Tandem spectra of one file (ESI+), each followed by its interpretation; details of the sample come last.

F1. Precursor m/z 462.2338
LARGE, above 30% of base peak | 247.1327 [C15H19O3+] 265.1432 [C15H21O4+]
MEDIUM, 5-30% | 135.0806 [C9H11O+] 159.1172 [C12H15+] 175.0756 [C11H11O2+] 187.1119 [C13H15O+] 201.1272 [C14H17O+] 203.1070 [C13H15O2+] 217.1227 [C14H17O2+] 229.1222 [C15H17O2+]
SMALL, below 5% | 111.0440 119.0858 159.0806 165.0921 173.0961 [C12H13O+] 173.1333 175.1118 [C12H15O+] 193.0845 193.8957 211.1121 247.0937 420.3314
Assignment: Ion C21H36NO10+, likely [M+NH4]+ of C21H32O10; structure open. Class: Prenol lipids. Estimated probability 0.96. Observed at 95 s.
Structure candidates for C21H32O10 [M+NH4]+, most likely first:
dihydrophaseic acid 4-O-glucoside, CC(C=CC1(O)C2(C)COC1(C)CC(OC1OC(CO)C(O)C(O)C1O)C2)=CC(=O)O, p=0.27
CC1C2(OC3OC(CO)C(O)C(O)C3O)CC34CC(=O)OC3(CC(O)C4C)C1(C)CO2, p=0.05
something else, p=0.68

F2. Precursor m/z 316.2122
LARGE, above 30% of base peak | 102.0914 [C5H12NO+] 316.2120 [precursor]
MEDIUM, 5-30% | 81.0701 [C6H9+] 84.0810 [C5H10N+] 123.1167 [C9H15+]
SMALL, below 5% | 115.0391 128.1071
Assignment: Ion C16H30NO5+, likely [M+H]+ of C16H29NO5; structure open. Class: Fatty Acyls. Estimated probability 0.91. Observed at 104 s.
Structure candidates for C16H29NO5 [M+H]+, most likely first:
COC(=O)CCC(=O)OCCN1C(C)(C)CC(O)CC1(C)C, p=0.11
CC1(C)CC(OC(=O)CCCC(=O)O)CC(C)(C)N1CCO (in silico), p=0.03
COC(=O)CCC(=O)OC1CC(C)(C)N(CCO)C(C)(C)C1 (in silico), p=0.03
something else, p=0.83

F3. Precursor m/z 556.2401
LARGE, above 30% of base peak | 137.0597 [C8H9O2+] 175.0753 [C11H11O2+] 187.0754 [C12H11O2+] 189.0906 [C12H13O2+] 341.1384
MEDIUM, 5-30% | 129.0699 157.0648 [C11H9O+] 217.0861 [C13H13O3+] 263.1063 270.0888 [C16H14O4+•] 271.0949 279.1011 [C18H15O3+] 291.0994 311.1271 323.1277
SMALL, below 5% | 85.0284 131.0490 143.0493 153.0550 [C8H9O3+] 163.0749 [C10H11O2+] 259.0755
Assignment: Level 2: C26H34O12 | [M+NH4]+ | COc1cc(C(O)C2COC(c3ccc(OC4OC(CO)C(O)C(O)C4O)c(OC)c3)C2CO)ccc1O Regioisomers cannot be ruled out by MS2. Compound class: Lignans, neolignans and related compounds > Lignan glycosides. Observed at 104 s.

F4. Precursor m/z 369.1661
LARGE, above 30% of base peak | 164.0707 [C9H10NO2+] 182.0813 [C9H12NO3+]
MEDIUM, 5-30% | 136.0757 [C8H10NO+] 207.0651 [C11H11O4+]
SMALL, below 5% | 110.0599
Assignment: Ion formula C17H25N2O7+; adduct and structure open. Another ion of the same compound would help confirm this. Estimated probability 0.91. Observed at 105 s.

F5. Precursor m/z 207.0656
LARGE, above 30% of base peak | 91.0542 [C7H7+] 119.0493 [C8H7O+ loss of C3H4O3] 147.0440 [C9H7O2+ loss of C2H4O2] 175.0392 [C10H7O3+ loss of CH4O] 207.0653 [precursor]
MEDIUM, 5-30% | 179.0700 [C10H11O3+ loss of CO] 192.0419 [C10H8O4+•]
SMALL, below 5% | 116.0460 195.8773
Assignment: Ion formula C11H11O4+; adduct and structure open. Estimated probability 1.00. Observed at 108 s.

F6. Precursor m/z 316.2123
LARGE, above 30% of base peak | 102.0914 [C5H12NO+] 316.2120 [precursor]
MEDIUM, 5-30% | 81.0701 [C6H9+] 123.1169 [C9H15+]
SMALL, below 5% | 84.0810 [C5H10N+] 115.0390 [C5H7O3+] 128.1070 [C7H14NO+]
Assignment: Ion C16H30NO5+, likely [M+H]+ of C16H29NO5; structure open. Class: Fatty Acyls. Estimated probability 0.91. Observed at 109 s.
Structure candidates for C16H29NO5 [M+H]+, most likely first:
COC(=O)CCC(=O)OCCN1C(C)(C)CC(O)CC1(C)C, p=0.11
CC1(C)CC(OC(=O)CCCC(=O)O)CC(C)(C)N1CCO (in silico), p=0.03
COC(=O)CCC(=O)OC1CC(C)(C)N(CCO)C(C)(C)C1 (in silico), p=0.03
something else, p=0.83

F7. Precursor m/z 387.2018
LARGE, above 30% of base peak | 85.0285 [C4H5O2+] 123.1168 [C9H15+] 207.1379 [C13H19O2+]
MEDIUM, 5-30% | 81.0701 [C6H9+] 109.1014 [C8H13+] 119.0857 [C9H11+] 121.1012 [C9H13+] 125.0599 [C7H9O2+] 147.1169 [C11H15+] 149.0960 [C10H13O+] 189.1273 [C13H17O+] 207.0649 [C11H11O4+]
SMALL, below 5% | 107.0855 [C8H11+] 225.1491 [C13H21O3+]
Assignment: Ion formula C19H31O8+; adduct and structure open. Class: Prenol lipids. Estimated probability 0.99. Observed at 112 s.

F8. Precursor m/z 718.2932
LARGE, above 30% of base peak | 119.0491 [C8H7O+] 131.0491 [C9H7O+] 133.0285 [C8H5O2+] 137.0598 [C8H9O2+] 151.0758 [C9H11O2+] 161.0600 [C10H9O2+] 163.0757 [C10H11O2+] 175.0752 [C11H11O2+] 179.0706 [C10H11O3+] 187.0744 [C12H11O2+] 279.1016 [C18H15O3+] 311.1276 [C19H19O4+]
MEDIUM, 5-30% | 91.0545 [C7H7+] 103.0544 [C8H7+] 133.0648 [C9H9O+] 136.9695 147.0440 [C9H7O2+] 199.0738 230.9397 251.1065 [C17H15O2+] 291.1012 [C19H15O3+] 323.1281 [C20H19O4+] 376.2207 595.6559
SMALL, below 5% | 77.0463
Assignment: Ion C32H48NO17+, likely [M+NH4]+ of C32H44O17; structure open. Estimated probability 0.98. Observed at 119 s.
Structure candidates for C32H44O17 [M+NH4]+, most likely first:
COc1cc(C=CCOC2OC(CO)C(O)C(O)C2O)ccc1OC(CO)C(O)c1ccc(OC2OC(CO)C(O)C(O)C2O)c(OC)c1, p=0.14
COc1cc(C=CCO)ccc1OC(CO)C(OC1OC(CO)C(O)C(O)C1O)c1ccc(OC2OC(CO)C(O)C(O)C2O)c(OC)c1 (in silico), p=0.03
something else, p=0.83

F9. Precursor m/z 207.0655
LARGE, above 30% of base peak | 91.0543 [C7H7+] 119.0492 [C8H7O+ loss of C3H4O3] 147.0441 [C9H7O2+ loss of C2H4O2] 175.0390 [C10H7O3+ loss of CH4O] 207.0652 [precursor]
MEDIUM, 5-30% | 179.0699 [C10H11O3+ loss of CO]
Assignment: Ion formula C11H11O4+; adduct and structure open. Class: Cinnamic acids and derivatives. Estimated probability 1.00. Observed at 123 s.

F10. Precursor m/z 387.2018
LARGE, above 30% of base peak | 225.1487 [C13H21O3+]
MEDIUM, 5-30% | 85.0285 [C4H5O2+] 97.0284 [C5H5O2+] 137.0961 [C9H13O+] 147.1168 [C11H15+] 149.0963 [C10H13O+] 151.1117 165.1272 [C11H17O+] 189.1274 [C13H17O+] 207.1382 [C13H19O2+] 387.2016 [precursor]
SMALL, below 5% | 105.0698 [C8H9+] 107.0855 [C8H11+] 109.0649 [C7H9O+] 115.0756 119.0858 [C9H11+] 127.0390 [C6H7O3+] 145.0497 [C6H9O4+] 161.1327 171.1173 177.1270
Assignment: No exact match. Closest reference: Megastigm-5-en-4-one 9-glucoside, CC1=C(CCC(C)OC2OC(CO)C(O)C(O)C2O)C(C)(C)CCC1=O ([M+H]+ 373.2221), shifted by +13.9793 (+O -H2). Likely C19H30O8, observed as [M+H]+. The scaffold is a hypothesis. Observed at 127 s.

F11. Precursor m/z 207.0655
LARGE, above 30% of base peak | 91.0543 [C7H7+] 119.0491 [C8H7O+ loss of C3H4O3] 147.0441 [C9H7O2+ loss of C2H4O2] 175.0390 [C10H7O3+ loss of CH4O] 207.0653 [precursor]
MEDIUM, 5-30% | 179.0701 [C10H11O3+ loss of CO] 192.0422
Assignment: Ion formula C11H11O4+; adduct and structure open. Class: Cinnamic acids and derivatives. Estimated probability 1.00. Observed at 128 s.

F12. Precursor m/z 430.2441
LARGE, above 30% of base peak | 137.0961 [C9H13O+] 223.1331 [C13H19O3+]
MEDIUM, 5-30% | 87.0442 [C4H7O2+] 121.0287 [C7H5O2+] 121.0650 [C8H9O+]
SMALL, below 5% | 177.1275
Assignment: Level 4: C21H32O8 | [M+NH4]+. Observed at 138 s.

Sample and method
Species: Cucumis melo (melon)
Instrument: Q Exactive
Study design: Melon leaves were inoculated with Pseudomonas chlororaphis, Bacbacillus subtilis, a triple mutant, or combinations, to see how bacterization changes the leaf metabolome. Untreated leaves serve as controls, sampled 5 days after treatment.
Time: 5 days
Material: leaves
Treatment: untreated control
Study: bacterized leaves
Tags: Leaves changes after bacterization
Accession: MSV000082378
